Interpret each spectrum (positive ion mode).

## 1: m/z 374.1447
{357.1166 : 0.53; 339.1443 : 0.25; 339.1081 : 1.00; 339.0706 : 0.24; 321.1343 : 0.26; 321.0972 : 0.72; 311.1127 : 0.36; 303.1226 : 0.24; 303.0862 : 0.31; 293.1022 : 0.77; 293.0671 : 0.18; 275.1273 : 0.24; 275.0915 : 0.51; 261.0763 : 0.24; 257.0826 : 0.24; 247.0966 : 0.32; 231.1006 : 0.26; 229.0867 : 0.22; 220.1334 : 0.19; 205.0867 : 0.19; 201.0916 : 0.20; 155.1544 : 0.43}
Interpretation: C16H24NO9+; most likely C16H20O9 as [M+NH4]+. No structure assigned. Estimated probability 0.96. Retention time: 2.8 min.
Annotated peaks: m/z 339.1081 C16H19O8+ | m/z 321.0972 C16H17O7+ | m/z 311.1127 C15H19O7+ | m/z 303.0862 C16H15O6+ | m/z 293.1022 C15H17O6+ | m/z 293.0671 C14H13O7+ | m/z 275.0915 C15H15O5+ | m/z 261.0763 C14H13O5+ | m/z 247.0966 C14H15O4+ | m/z 229.0867 C14H13O3+ | m/z 220.1334 C13H18NO2+ | m/z 205.0867 C12H13O3+ | m/z 201.0916 C13H13O2+

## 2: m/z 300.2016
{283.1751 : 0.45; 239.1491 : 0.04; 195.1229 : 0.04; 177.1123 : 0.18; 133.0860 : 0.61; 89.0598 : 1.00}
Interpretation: [M+NH4]+ of C12H26O7: Hexaethylene glycol, OCCOCCOCCOCCOCCOCCO. Likely class: Organooxygen compounds. Estimated probability 0.95. Retention time: 2.8 min.
Ranked candidates for C12H26O7 [M+NH4]+: 95% Hexaethylene glycol, OCCOCCOCCOCCOCCOCCO | 5% something else
Annotated peaks: m/z 283.1751 C12H27O7+ | m/z 133.0860 C6H13O3+ | m/z 89.0598 C4H9O2+

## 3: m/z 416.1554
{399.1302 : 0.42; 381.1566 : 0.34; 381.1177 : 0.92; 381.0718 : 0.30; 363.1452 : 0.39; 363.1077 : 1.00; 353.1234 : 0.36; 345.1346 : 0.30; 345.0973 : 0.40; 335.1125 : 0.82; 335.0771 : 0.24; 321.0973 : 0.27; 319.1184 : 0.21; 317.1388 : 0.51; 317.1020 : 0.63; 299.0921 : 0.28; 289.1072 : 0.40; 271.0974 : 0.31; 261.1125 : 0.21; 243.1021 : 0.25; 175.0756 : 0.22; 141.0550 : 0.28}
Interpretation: C18H26NO10+; most likely C18H22O10 as [M+NH4]+. No structure assigned. Estimated probability 0.95. Retention time: 2.8 min.
Annotated peaks: m/z 399.1302 C18H23O10+ | m/z 381.1177 C18H21O9+ | m/z 363.1077 C18H19O8+ | m/z 353.1234 C17H21O8+ | m/z 345.0973 C18H17O7+ | m/z 335.1125 C17H19O7+ | m/z 335.0771 C16H15O8+ | m/z 321.0973 C16H17O7+ | m/z 319.1184 C17H19O6+ | m/z 317.1020 C17H17O6+ | m/z 299.0921 C17H15O5+ | m/z 289.1072 C16H17O5+ | m/z 271.0974 C16H15O4+ | m/z 261.1125 C15H17O4+ | m/z 243.1021 C15H15O3+ | m/z 175.0756 C11H11O2+ | m/z 141.0550 C7H9O3+

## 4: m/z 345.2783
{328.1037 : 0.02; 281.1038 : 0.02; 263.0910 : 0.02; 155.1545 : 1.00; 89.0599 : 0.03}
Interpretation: No confident match or formula. Retention time: 2.9 min.

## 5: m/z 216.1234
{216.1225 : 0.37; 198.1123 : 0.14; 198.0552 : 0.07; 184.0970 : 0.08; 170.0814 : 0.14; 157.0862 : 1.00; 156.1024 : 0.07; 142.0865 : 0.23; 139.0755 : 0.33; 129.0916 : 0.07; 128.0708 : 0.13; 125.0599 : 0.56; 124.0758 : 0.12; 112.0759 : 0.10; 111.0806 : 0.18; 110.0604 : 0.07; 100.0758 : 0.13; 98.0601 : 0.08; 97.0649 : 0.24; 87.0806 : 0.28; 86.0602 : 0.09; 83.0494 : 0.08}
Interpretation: The ion is C10H18NO4+. Estimated probability 1.00. Retention time: 2.7 min.
Annotated peaks: m/z 216.1225 C10H18NO4+ (precursor) | m/z 198.1123 C10H16NO3+ | m/z 184.0970 C9H14NO3+ | m/z 170.0814 C8H12NO3+ | m/z 157.0862 C8H13O3+ | m/z 156.1024 C8H14NO2+ | m/z 142.0865 C7H12NO2+ | m/z 139.0755 C8H11O2+ | m/z 129.0916 C7H13O2+ | m/z 128.0708 C6H10NO2+ | m/z 125.0599 C7H9O2+ | m/z 124.0758 C7H10NO+ | m/z 112.0759 C6H10NO+ | m/z 111.0806 C7H11O+ | m/z 110.0604 C6H8NO+ | m/z 100.0758 C5H10NO+ | m/z 98.0601 C5H8NO+ | m/z 97.0649 C6H9O+ | m/z 87.0806 C5H11O+ | m/z 86.0602 C4H8NO+ | m/z 83.0494 C5H7O+

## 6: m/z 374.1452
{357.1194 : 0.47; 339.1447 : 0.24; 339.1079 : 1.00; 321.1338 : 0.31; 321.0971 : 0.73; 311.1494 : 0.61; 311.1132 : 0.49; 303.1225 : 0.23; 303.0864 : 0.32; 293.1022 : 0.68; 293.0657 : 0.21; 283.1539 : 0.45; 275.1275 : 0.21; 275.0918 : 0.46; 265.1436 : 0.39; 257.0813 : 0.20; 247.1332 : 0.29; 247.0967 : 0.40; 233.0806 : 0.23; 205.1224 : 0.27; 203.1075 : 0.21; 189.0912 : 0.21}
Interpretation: Not annotated. Retention time: 2.7 min.

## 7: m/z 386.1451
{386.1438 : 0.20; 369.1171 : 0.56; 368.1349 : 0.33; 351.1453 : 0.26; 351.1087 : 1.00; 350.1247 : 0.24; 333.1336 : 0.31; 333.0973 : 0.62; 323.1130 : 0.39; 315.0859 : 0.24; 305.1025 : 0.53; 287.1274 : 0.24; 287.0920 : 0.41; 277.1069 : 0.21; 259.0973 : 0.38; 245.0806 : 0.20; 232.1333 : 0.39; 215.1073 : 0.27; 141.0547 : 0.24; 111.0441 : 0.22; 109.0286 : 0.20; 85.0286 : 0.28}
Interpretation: The ion is C17H24NO9+. Estimated probability 1.00. Retention time: 2.7 min.
Annotated peaks: m/z 386.1438 C17H24NO9+ (precursor) | m/z 369.1171 C17H21O9+ | m/z 368.1349 C17H22NO8+ | m/z 351.1087 C17H19O8+ | m/z 350.1247 C17H20NO7+ | m/z 333.0973 C17H17O7+ | m/z 323.1130 C16H19O7+ | m/z 315.0859 C17H15O6+ | m/z 305.1025 C16H17O6+ | m/z 287.0920 C16H15O5+ | m/z 277.1069 C15H17O5+ | m/z 259.0973 C15H15O4+ | m/z 245.0806 C14H13O4+ | m/z 232.1333 C14H18NO2+ | m/z 215.1073 C14H15O2+ | m/z 141.0547 C7H9O3+ | m/z 111.0441 C6H7O2+ | m/z 109.0286 C6H5O2+ | m/z 85.0286 C4H5O2+

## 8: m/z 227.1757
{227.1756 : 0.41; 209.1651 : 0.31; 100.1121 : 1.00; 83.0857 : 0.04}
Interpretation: The ion is C12H23N2O2+. Estimated probability 1.00. Retention time: 2.8 min.
Annotated peaks: m/z 227.1756 C12H23N2O2+ (precursor) | m/z 209.1651 C12H21N2O+ | m/z 100.1121 C6H14N+ | m/z 83.0857 C6H11+

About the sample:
Study organism: Coral reef
Study design: Exudates released by coral reef primary producers (two corals and three algal types) from Mo'orea were profiled by untargeted LC-MS/MS in incubation experiments. The design compares producer incubations with control seawater aquaria, in day and night incubations.
Setting: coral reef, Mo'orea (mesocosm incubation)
Material: seawater exudate (dissolved organic matter)
Dataset: IIN - Coral Reef Metabolites Moorea
MassIVE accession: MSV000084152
